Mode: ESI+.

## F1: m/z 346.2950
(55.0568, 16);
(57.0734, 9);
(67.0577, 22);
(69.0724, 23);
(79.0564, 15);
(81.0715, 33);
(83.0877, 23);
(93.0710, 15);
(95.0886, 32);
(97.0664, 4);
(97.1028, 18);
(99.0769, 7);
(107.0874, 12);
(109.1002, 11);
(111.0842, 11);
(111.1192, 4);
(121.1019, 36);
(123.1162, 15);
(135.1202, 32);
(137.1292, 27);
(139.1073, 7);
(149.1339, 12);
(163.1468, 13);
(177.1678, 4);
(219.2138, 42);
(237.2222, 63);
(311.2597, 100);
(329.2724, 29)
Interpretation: Composition C19H40NO4+; not identified further. Another ion of the same compound would help confirm this. Estimated probability 0.92. Eluted at 500 s.
Assigned peaks: 81.0715 = C6H9+ | 93.0710 = C7H9+ | 97.1028 = C7H13+ | 109.1002 = C8H13+ | 121.1019 = C9H13+ | 123.1162 = C9H15+ | 149.1339 = C11H17+ | 237.2222 = C16H29O+ | 311.2597 = C19H35O3+ (loss of H2O + NH3) | 329.2724 = C19H37O4+ (loss of NH3)

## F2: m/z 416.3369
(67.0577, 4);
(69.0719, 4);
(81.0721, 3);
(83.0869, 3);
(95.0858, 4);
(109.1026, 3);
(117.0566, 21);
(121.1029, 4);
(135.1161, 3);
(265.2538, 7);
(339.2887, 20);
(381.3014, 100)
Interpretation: Composition C23H46NO5+; not identified further. Class: Glycerolipids. Estimated probability 1.00. Eluted at 548 s.
Assigned peaks: 95.0858 = C7H11+ | 121.1029 = C9H13+ | 265.2538 = C18H33O+ | 339.2887 = C21H39O3+ (loss of C2H7NO2) | 381.3014 = C23H41O4+ (loss of H2O + NH3)

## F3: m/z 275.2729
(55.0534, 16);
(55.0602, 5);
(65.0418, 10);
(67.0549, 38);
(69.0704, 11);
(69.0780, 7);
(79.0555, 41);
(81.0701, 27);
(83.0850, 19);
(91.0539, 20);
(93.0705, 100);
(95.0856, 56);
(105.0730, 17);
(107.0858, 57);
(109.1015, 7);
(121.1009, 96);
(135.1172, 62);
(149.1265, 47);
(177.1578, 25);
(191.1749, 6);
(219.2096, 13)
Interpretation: Composition C20H35+; not identified further. Estimated probability 1.00. Eluted at 559 s.
Structure candidates for C20H36O [M+H-H2O]+, most likely first: 0.06 icosa-9,11,14-trien-8-ol, CCCCCC=CCC=CC=CC(O)CCCCCCC | 0.04 6R,7S-Epoxy-3Z,9Z-eicosadiene, CCC=CCC1OC1CC=CCCCCCCCCCC | 0.90 something else
Assigned peaks: 55.0534 = C4H7+ | 67.0549 = C5H7+ | 69.0704 = C5H9+ | 79.0555 = C6H7+ | 81.0701 = C6H9+ | 83.0850 = C6H11+ | 91.0539 = C7H7+ | 93.0705 = C7H9+ | 95.0856 = C7H11+ | 107.0858 = C8H11+ | 109.1015 = C8H13+ | 121.1009 = C9H13+ | 135.1172 = C10H15+ | 219.2096 = C16H27+ (loss of C4H8)

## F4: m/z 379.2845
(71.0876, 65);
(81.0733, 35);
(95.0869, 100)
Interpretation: [M+Na]+ of MG 18:1, C21H40O4. Another ion of the same compound would help confirm this. Estimated probability 0.91. Eluted at 539 s.
Assigned peaks: 95.0869 = C7H11+

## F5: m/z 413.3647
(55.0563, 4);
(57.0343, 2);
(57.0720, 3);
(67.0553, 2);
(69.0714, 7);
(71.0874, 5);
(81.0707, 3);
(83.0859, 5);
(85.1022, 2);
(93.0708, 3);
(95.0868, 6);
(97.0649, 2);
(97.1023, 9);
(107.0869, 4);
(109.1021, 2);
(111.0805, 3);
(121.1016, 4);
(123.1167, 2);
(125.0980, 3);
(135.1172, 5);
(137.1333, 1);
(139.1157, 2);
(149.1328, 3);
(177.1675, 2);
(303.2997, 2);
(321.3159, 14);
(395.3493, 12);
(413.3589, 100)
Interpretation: Composition C25H49O4+; not identified further. Estimated probability 1.00. Eluted at 520 s.
Assigned peaks: 57.0343 = C3H5O+ | 67.0553 = C5H7+ | 69.0714 = C5H9+ | 81.0707 = C6H9+ | 83.0859 = C6H11+ | 85.1022 = C6H13+ | 93.0708 = C7H9+ | 95.0868 = C7H11+ | 97.0649 = C6H9O+ | 97.1023 = C7H13+ | 107.0869 = C8H11+ | 109.1021 = C8H13+ | 111.0805 = C7H11O+ | 121.1016 = C9H13+ | 123.1167 = C9H15+ | 135.1172 = C10H15+ | 137.1333 = C10H17+ | 149.1328 = C11H17+ | 321.3159 = C22H41O+ (loss of C3H8O3) | 395.3493 = C25H47O3+ (loss of H2O) | 413.3589 = C25H49O4+ precursor

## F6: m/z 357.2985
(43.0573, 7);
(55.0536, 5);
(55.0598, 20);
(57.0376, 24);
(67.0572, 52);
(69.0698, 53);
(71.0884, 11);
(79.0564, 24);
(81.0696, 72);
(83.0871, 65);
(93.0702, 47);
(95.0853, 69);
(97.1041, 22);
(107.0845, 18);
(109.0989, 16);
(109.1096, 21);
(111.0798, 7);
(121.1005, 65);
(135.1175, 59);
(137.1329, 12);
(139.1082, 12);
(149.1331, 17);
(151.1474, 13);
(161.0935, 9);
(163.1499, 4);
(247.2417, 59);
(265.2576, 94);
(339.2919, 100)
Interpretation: [M+H]+ of MG 18:1, C21H40O4. Estimated probability 0.97. Eluted at 537 s.
Assigned peaks: 55.0536 = C4H7+ | 69.0698 = C5H9+ | 81.0696 = C6H9+ | 83.0871 = C6H11+ | 93.0702 = C7H9+ | 95.0853 = C7H11+ | 107.0845 = C8H11+ | 111.0798 = C7H11O+ | 121.1005 = C9H13+ | 135.1175 = C10H15+ | 137.1329 = C10H17+ | 149.1331 = C11H17+ | 151.1474 = C11H19+ | 163.1499 = C12H19+ | 247.2417 = C18H31+ | 339.2919 = C21H39O3+ (loss of H2O)

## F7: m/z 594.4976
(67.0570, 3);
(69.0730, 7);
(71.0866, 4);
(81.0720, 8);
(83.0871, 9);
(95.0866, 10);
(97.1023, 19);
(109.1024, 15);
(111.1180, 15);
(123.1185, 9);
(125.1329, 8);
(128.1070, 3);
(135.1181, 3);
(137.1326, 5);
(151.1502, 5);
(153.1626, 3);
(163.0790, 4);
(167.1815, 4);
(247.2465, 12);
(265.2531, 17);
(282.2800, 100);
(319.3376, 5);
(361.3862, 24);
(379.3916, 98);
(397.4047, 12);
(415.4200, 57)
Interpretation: Composition C32H68NO8+; not identified further. Estimated probability 0.98. Eluted at 533 s.
Assigned peaks: 83.0871 = C6H11+ | 95.0866 = C7H11+ | 97.1023 = C7H13+ | 109.1024 = C8H13+ | 111.1180 = C8H15+ | 123.1185 = C9H15+ | 125.1329 = C9H17+ | 137.1326 = C10H17+ | 265.2531 = C18H33O+ | 282.2800 = C18H36NO+ | 319.3376 = C23H43+ | 397.4047 = C26H53O2+

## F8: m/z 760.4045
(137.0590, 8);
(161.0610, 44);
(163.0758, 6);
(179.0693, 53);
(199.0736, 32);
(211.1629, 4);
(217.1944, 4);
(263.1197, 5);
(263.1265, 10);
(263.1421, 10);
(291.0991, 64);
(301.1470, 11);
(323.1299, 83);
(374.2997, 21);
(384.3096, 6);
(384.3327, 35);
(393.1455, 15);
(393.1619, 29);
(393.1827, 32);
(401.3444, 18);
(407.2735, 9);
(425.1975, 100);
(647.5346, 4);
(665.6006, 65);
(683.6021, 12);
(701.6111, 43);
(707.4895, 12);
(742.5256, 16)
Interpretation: Unassigned. Eluted at 492 s.

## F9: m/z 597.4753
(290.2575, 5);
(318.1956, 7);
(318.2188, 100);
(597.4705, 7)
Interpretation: Composition C36H66KN2O2+; not identified further. Another ion of the same compound would help confirm this. Estimated probability 0.92. Eluted at 504 s.
Assigned peaks: 318.2188 = C18H33KNO+ | 597.4705 = C36H66KN2O2+ precursor

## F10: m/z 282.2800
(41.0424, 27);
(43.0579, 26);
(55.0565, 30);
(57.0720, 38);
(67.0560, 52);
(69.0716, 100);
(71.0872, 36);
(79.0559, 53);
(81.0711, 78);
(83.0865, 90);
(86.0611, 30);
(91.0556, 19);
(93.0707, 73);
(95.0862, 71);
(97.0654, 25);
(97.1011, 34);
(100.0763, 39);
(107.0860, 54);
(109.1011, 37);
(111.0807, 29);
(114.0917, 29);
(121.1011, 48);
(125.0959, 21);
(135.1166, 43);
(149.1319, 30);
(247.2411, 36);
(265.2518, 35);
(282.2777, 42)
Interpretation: Composition C18H36NO+; not identified further. Estimated probability 0.97. Eluted at 530 s.
Assigned peaks: 69.0716 = C5H9+ | 71.0872 = C5H11+ | 79.0559 = C6H7+ | 81.0711 = C6H9+ | 83.0865 = C6H11+ | 86.0611 = C4H8NO+ | 91.0556 = C7H7+ | 93.0707 = C7H9+ | 95.0862 = C7H11+ | 97.0654 = C6H9O+ | 97.1011 = C7H13+ | 100.0763 = C5H10NO+ | 107.0860 = C8H11+ | 109.1011 = C8H13+ | 111.0807 = C7H11O+ | 114.0917 = C6H12NO+ | 121.1011 = C9H13+ | 125.0959 = C8H13O+ | 135.1166 = C10H15+ | 149.1319 = C11H17+ | 247.2411 = C18H31+ (loss of H2O + NH3) | 265.2518 = C18H33O+ (loss of NH3) | 282.2777 = C18H36NO+ precursor

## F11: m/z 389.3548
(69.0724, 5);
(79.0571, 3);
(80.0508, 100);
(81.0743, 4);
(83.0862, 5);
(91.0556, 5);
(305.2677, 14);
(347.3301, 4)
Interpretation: Likely formula C25H45N2O ([M]+, ion C25H45N2O+). Estimated probability 0.92. Eluted at 559 s.
Structure candidates for C25H45N2O [M]+, most likely first: 0.06 CCCCCCCCCCCCCCCCCCC(=O)NC[n+]1ccccc1 (in silico) | 0.05 N-octadecyl-2-pyridin-1-ium-1-ylacetamide, CCCCCCCCCCCCCCCCCCNC(=O)C[n+]1ccccc1 | 0.89 something else
Assigned peaks: 80.0508 = C5H6N+ | 83.0862 = C6H11+ | 91.0556 = C7H7+

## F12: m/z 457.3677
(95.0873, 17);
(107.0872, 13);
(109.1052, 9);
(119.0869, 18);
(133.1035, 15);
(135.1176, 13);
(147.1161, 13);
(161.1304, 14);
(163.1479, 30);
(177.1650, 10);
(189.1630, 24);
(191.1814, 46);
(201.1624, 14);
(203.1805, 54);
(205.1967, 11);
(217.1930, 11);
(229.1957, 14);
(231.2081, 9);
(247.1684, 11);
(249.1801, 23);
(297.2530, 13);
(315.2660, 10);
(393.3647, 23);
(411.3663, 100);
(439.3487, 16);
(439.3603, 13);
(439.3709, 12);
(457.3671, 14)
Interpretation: Composition C30H49O3+; not identified further. Estimated probability 1.00. Eluted at 506 s.
Assigned peaks: 95.0873 = C7H11+ | 107.0872 = C8H11+ | 119.0869 = C9H11+ | 135.1176 = C10H15+ | 147.1161 = C11H15+ | 163.1479 = C12H19+ | 177.1650 = C13H21+ | 189.1630 = C14H21+ | 191.1814 = C14H23+ | 201.1624 = C15H21+ | 203.1805 = C15H23+ | 205.1967 = C15H25+ | 229.1957 = C17H25+ | 247.1684 = C16H23O2+ | 315.2660 = C22H35O+ | 411.3663 = C29H47O+ (loss of CH2O2) | 439.3603 = C30H47O2+ (loss of H2O) | 457.3671 = C30H49O3+ precursor

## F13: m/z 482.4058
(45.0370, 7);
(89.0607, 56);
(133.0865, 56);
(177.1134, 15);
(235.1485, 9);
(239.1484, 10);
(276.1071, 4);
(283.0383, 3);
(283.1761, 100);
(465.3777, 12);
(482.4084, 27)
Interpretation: Likely formula C25H52O7 ([M+NH4]+, ion C25H56NO7+). Class: Organooxygen compounds. Estimated probability 0.90. Eluted at 495 s.
Structure candidates for C25H52O7 [M+NH4]+, most likely first: 0.28 CCCCCCCCCCCCCOCCOCCOCCOCCOCCOCCO | 0.06 CCCCCCCCCCCC(C)OCCOCCOCCOCCOCCOCCO (in silico) | 0.66 something else
Assigned peaks: 239.1484 = C10H23O6+ | 283.1761 = C12H27O7+ | 465.3777 = C25H53O7+ (loss of NH3) | 482.4084 = C25H56NO7+ precursor

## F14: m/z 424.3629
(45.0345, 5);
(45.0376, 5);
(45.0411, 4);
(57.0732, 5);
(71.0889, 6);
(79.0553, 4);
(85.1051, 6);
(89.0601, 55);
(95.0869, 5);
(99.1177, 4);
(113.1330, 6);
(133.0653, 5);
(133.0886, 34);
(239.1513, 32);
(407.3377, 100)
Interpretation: Composition C22H50NO6+; not identified further. Class: Organooxygen compounds. Estimated probability 1.00. Eluted at 486 s.
Assigned peaks: 45.0345 = C2H5O+ | 95.0869 = C7H11+ | 99.1177 = C7H15+ | 113.1330 = C8H17+ | 133.0653 = C9H9O+ | 239.1513 = C10H23O6+ | 407.3377 = C22H47O6+ (loss of NH3)

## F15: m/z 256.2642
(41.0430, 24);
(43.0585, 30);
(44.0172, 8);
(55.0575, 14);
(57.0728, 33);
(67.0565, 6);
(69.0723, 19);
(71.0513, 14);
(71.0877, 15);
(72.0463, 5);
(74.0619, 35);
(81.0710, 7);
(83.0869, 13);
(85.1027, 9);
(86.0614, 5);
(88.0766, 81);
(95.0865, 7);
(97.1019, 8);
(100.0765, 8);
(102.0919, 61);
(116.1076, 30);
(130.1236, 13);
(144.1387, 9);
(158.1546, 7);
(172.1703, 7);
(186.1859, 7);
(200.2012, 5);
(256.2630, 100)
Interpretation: Composition C16H34NO+; not identified further. Class: Fatty Acyls. May be an in-source fragment. Estimated probability 1.00. Eluted at 521 s.
Assigned peaks: 81.0710 = C6H9+ | 83.0869 = C6H11+ | 85.1027 = C6H13+ | 86.0614 = C4H8NO+ | 88.0766 = C4H10NO+ | 95.0865 = C7H11+ | 97.1019 = C7H13+ | 100.0765 = C5H10NO+ | 102.0919 = C5H12NO+ | 116.1076 = C6H14NO+ | 130.1236 = C7H16NO+ | 144.1387 = C8H18NO+ | 158.1546 = C9H20NO+ (loss of C7H14) | 172.1703 = C10H22NO+ (loss of C6H12) | 186.1859 = C11H24NO+ (loss of C5H10) | 200.2012 = C12H26NO+ (loss of C4H8) | 256.2630 = C16H34NO+ precursor

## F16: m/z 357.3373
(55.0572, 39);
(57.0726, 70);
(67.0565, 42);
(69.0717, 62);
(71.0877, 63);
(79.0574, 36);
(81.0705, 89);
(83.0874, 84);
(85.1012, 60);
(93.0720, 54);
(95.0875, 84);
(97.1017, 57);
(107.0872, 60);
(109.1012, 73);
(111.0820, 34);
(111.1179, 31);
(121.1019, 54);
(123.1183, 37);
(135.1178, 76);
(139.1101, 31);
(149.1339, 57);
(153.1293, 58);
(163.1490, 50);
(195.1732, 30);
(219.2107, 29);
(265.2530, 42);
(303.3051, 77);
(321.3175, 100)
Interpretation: Likely formula C22H44O3 ([M+H]+, ion C22H45O3+). Class: Fatty Acyls. Estimated probability 0.96. Eluted at 541 s.
Structure candidates for C22H44O3 [M+H]+, most likely first: 0.24 22-hydroxydocosanoate, O=C(O)CCCCCCCCCCCCCCCCCCCCCO | 0.76 something else
Assigned peaks: 81.0705 = C6H9+ | 85.1012 = C6H13+ | 97.1017 = C7H13+ | 107.0872 = C8H11+ | 109.1012 = C8H13+ | 111.0820 = C7H11O+ | 111.1179 = C8H15+ | 121.1019 = C9H13+ | 123.1183 = C9H15+ | 135.1178 = C10H15+ | 149.1339 = C11H17+ | 153.1293 = C10H17O+ | 163.1490 = C12H19+ | 195.1732 = C13H23O+ | 303.3051 = C22H39+ (loss of 3 H2O) | 321.3175 = C22H41O+ (loss of 2 H2O)

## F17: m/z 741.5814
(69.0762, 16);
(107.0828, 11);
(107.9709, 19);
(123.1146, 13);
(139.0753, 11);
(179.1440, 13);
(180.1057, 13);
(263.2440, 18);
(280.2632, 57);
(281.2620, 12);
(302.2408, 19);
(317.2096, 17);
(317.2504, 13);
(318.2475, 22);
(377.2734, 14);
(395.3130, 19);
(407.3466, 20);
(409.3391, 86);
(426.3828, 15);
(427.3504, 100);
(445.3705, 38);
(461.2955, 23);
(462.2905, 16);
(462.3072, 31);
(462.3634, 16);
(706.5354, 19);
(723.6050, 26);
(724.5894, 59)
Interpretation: Unknown. Eluted at 511 s.

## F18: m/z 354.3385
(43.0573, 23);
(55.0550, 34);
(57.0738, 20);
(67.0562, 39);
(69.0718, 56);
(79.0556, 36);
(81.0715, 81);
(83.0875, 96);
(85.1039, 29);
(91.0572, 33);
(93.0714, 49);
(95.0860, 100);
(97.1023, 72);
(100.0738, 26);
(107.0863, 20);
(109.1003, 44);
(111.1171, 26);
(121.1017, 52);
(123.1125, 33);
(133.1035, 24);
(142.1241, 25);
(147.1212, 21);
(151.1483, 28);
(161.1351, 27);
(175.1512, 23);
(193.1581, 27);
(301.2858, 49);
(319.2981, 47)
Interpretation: Composition C22H44NO2+; not identified further. Estimated probability 1.00. Eluted at 520 s.
Assigned peaks: 55.0550 = C4H7+ | 79.0556 = C6H7+ | 81.0715 = C6H9+ | 93.0714 = C7H9+ | 95.0860 = C7H11+ | 97.1023 = C7H13+ | 107.0863 = C8H11+ | 109.1003 = C8H13+ | 111.1171 = C8H15+ | 121.1017 = C9H13+ | 142.1241 = C8H16NO+ | 151.1483 = C11H19+ | 193.1581 = C13H21O+ | 319.2981 = C22H39O+ (loss of H2O + NH3)

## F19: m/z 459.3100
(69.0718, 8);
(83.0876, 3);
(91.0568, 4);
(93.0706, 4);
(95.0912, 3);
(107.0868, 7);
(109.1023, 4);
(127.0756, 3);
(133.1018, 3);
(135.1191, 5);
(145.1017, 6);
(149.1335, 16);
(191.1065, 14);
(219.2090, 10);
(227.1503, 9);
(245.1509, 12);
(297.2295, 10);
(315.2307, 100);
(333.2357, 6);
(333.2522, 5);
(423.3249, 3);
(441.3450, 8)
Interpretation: Likely formula C28H42O5 ([M+H]+, ion C28H43O5+). Estimated probability 0.92. Eluted at 500 s.
Structure candidates for C28H42O5 [M+H]+, most likely first: 0.41 Chaxine B, CC(C)C(C)C=CC(C)C1CCC2C(=CC(=O)OC3(C)CCC(O)CC3=O)C(=O)CCC21C | 0.16 CC(C)C(C)C=CC(C)C1CCC2C(=CC(=O)OC3CCC(C)(O)C(=O)C3)C(=O)CCC21C | 0.43 something else
Assigned peaks: 107.0868 = C8H11+ | 145.1017 = C11H13+ | 149.1335 = C11H17+ | 191.1065 = C12H15O2+ | 219.2090 = C16H27+ | 315.2307 = C21H31O2+

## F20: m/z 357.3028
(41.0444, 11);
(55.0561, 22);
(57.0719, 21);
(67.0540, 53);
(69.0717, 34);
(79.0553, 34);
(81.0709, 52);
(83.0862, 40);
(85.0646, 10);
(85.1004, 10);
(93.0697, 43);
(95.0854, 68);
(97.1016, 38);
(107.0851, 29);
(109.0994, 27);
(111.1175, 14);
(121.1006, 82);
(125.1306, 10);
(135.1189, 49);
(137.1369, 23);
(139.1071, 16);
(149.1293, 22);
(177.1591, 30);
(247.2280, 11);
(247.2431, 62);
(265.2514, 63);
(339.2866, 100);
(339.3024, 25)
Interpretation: [M+H]+ of MG 18:1, C21H40O4; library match, given at the level the spectrum supports. Double-bond position and branching are not determined. Belongs to monoacylglycerol. Eluted at 538 s.
Assigned peaks: 67.0540 = C5H7+ | 79.0553 = C6H7+ | 81.0709 = C6H9+ | 83.0862 = C6H11+ | 85.0646 = C5H9O+ | 85.1004 = C6H13+ | 93.0697 = C7H9+ | 95.0854 = C7H11+ | 97.1016 = C7H13+ | 107.0851 = C8H11+ | 111.1175 = C8H15+ | 121.1006 = C9H13+ | 247.2431 = C18H31+ | 265.2514 = C18H33O+ (loss of C3H8O3) | 339.2866 = C21H39O3+ (loss of H2O)

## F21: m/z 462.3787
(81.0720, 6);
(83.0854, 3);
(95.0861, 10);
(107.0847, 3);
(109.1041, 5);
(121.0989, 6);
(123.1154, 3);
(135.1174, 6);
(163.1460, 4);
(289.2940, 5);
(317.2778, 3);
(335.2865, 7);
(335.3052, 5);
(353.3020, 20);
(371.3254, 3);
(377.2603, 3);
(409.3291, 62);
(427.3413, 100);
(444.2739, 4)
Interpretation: Composition C25H52NO6+; not identified further. Another ion of the same compound would help confirm this. Estimated probability 0.91. Eluted at 511 s.
Assigned peaks: 95.0861 = C7H11+ | 135.1174 = C10H15+ | 409.3291 = C25H45O4+ (loss of 2 H2O + NH3) | 427.3413 = C25H47O5+ (loss of H2O + NH3)

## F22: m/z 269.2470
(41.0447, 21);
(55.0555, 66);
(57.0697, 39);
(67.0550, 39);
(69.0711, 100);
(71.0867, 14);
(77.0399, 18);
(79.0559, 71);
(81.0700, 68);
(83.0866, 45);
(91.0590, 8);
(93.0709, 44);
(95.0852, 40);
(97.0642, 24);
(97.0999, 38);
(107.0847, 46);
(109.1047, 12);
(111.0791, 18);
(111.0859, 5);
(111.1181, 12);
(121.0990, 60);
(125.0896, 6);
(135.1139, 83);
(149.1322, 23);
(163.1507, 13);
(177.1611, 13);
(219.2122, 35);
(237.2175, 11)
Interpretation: Composition C17H33O2+; not identified further. Class: Fatty Acyls. Estimated probability 1.00. Eluted at 558 s.
Structure candidates for C17H34O3 [M+H-H2O]+, most likely first: 0.07 methyl 7-hydroxyhexadecanoate, CCCCCCCCCC(O)CCCCCC(=O)OC | 0.07 methyl 10-hydroxyhexadecanoate, CCCCCCC(O)CCCCCCCCC(=O)OC | 0.06 methyl 8-hydroxyhexadecanoate, CCCCCCCCC(O)CCCCCCC(=O)OC | 0.05 methyl 6-hydroxyhexadecanoate, CCCCCCCCCCC(O)CCCCC(=O)OC | 0.03 methyl 9-hydroxyhexadecanoate, CCCCCCCC(O)CCCCCCCC(=O)OC | 0.72 something else
Assigned peaks: 55.0555 = C4H7+ | 57.0697 = C4H9+ | 67.0550 = C5H7+ | 69.0711 = C5H9+ | 71.0867 = C5H11+ | 77.0399 = C6H5+ | 79.0559 = C6H7+ | 81.0700 = C6H9+ | 83.0866 = C6H11+ | 93.0709 = C7H9+ | 95.0852 = C7H11+ | 97.0642 = C6H9O+ | 97.0999 = C7H13+ | 107.0847 = C8H11+ | 111.0791 = C7H11O+ | 111.1181 = C8H15+ | 219.2122 = C16H27+ (loss of CH6O2)

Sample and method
Source given for the study: unidentified soil organisms
MS platform: TripleTOF 5600
Study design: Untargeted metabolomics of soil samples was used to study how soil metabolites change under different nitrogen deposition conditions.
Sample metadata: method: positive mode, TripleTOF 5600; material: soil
Project: Nitrogen deposition soil samples
Tags: untargeted soil metabolomics
